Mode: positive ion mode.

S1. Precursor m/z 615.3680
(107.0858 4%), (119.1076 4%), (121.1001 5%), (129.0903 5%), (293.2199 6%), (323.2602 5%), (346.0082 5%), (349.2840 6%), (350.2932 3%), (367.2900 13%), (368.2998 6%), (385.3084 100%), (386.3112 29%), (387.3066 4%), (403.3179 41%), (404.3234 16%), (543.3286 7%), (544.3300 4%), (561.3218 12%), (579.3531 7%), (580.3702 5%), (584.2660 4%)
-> Ion C32H55O11+, likely [M+H]+ of C32H54O11; structure open. Class: Steroids and steroid derivatives. tR 464 s.
Assigned peaks: 121.1001: C9H13+; 129.0903: C7H13O2+; 385.3084: C26H41O2+; 387.3066: C22H43O5+; 403.3179: C26H43O3+; 543.3286: C32H47O7+ loss of H8O4; 561.3218: C28H49O11+ loss of C4H6; 579.3531: C32H51O9+ loss of 2 H2O

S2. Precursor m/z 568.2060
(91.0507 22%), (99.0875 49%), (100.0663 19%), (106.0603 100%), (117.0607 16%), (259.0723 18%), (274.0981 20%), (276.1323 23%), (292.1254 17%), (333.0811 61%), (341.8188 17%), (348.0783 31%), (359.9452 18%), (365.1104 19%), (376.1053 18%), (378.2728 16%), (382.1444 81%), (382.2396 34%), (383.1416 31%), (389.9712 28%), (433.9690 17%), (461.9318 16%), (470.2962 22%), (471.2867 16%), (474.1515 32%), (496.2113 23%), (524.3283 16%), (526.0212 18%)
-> No annotation. tR 539 s.

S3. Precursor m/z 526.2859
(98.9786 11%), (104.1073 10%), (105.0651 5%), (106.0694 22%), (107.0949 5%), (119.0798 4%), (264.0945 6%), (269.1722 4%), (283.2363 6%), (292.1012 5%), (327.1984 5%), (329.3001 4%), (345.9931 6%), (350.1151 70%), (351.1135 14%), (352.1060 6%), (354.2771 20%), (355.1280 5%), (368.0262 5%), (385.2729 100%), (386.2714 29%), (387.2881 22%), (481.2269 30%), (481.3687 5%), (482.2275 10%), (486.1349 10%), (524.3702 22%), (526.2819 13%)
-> LPE 22:6, C27H44NO7P, [M+H]+; lysophosphatidylethanolamine by its class-specific fragments. tR 557 s.
Assigned peaks: 269.1722: C15H25O4+; 355.1280: C17H24O6P+; 385.2729: C25H37O3+; 387.2881: C25H39O3+

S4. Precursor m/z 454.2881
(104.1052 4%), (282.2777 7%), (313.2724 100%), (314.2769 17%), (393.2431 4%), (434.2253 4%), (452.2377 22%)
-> [M+H]+ of LPE 16:0, C21H44NO7P (rule-based lipid annotation). The spectrum gives chain length, not branching or attachment site. tR 576 s.
Assigned peaks: 282.2777: C18H36NO+; 313.2724: C19H37O3+

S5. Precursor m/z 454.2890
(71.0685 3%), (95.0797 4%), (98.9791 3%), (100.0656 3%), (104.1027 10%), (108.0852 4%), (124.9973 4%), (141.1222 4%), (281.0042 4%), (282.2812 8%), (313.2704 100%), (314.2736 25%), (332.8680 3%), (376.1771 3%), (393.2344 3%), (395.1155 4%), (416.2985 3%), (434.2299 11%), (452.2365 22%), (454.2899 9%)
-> Lipid: LPE 16:0 (C21H44NO7P, [M+H]+). tR 584 s.
Assigned peaks: 313.2704: C19H37O3+; 454.2899: precursor

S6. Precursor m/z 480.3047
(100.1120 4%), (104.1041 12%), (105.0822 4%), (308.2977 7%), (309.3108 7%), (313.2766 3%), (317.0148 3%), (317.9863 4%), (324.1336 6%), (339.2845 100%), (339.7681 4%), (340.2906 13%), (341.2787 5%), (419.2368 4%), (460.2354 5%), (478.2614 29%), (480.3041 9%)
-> [M+H]+ of LPE 18:1, C23H46NO7P (rule-based lipid annotation). tR 591 s.
Assigned peaks: 100.1120: C6H14N+; 480.3041: precursor

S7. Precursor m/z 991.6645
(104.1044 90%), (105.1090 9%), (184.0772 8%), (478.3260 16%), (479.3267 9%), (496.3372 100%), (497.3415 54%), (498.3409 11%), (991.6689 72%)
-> Ion formula C48H101N2O14P2+; adduct and structure open. Class: Glycerophospholipids. tR 592 s.

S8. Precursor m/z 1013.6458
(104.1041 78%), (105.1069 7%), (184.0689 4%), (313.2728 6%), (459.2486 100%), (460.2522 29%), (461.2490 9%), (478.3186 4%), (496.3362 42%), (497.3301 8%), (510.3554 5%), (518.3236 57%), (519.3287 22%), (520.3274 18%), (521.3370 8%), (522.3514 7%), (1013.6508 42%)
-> Ion formula C48H100N2NaO14P2+; adduct and structure open. tR 595 s.

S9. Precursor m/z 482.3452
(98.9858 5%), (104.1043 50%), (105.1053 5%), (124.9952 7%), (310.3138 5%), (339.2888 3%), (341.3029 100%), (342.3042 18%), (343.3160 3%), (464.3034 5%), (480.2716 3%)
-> Unassigned. tR 622 s.

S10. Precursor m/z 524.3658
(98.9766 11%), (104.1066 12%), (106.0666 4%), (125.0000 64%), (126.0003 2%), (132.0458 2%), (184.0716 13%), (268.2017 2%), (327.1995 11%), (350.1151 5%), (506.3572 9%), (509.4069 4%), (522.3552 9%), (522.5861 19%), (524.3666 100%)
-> Ion formula C26H55NO7P+; adduct and structure open. tR 652 s.
Assigned peaks: 104.1066: C5H14NO+; 125.0000: C2H6O4P+; 184.0716: C5H15NO4P+; 506.3572: C26H53NO6P+ loss of H2O; 524.3666: precursor

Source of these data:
Species: Homo sapiens
Acquired on: micrOTOF-Q II
Study design: Metabolomics and lipidomics of cells infected with SARS-CoV-2 to find biomarkers of the inflammatory condition.
Method: HPLC-MS, micrOTOF-Q II
Data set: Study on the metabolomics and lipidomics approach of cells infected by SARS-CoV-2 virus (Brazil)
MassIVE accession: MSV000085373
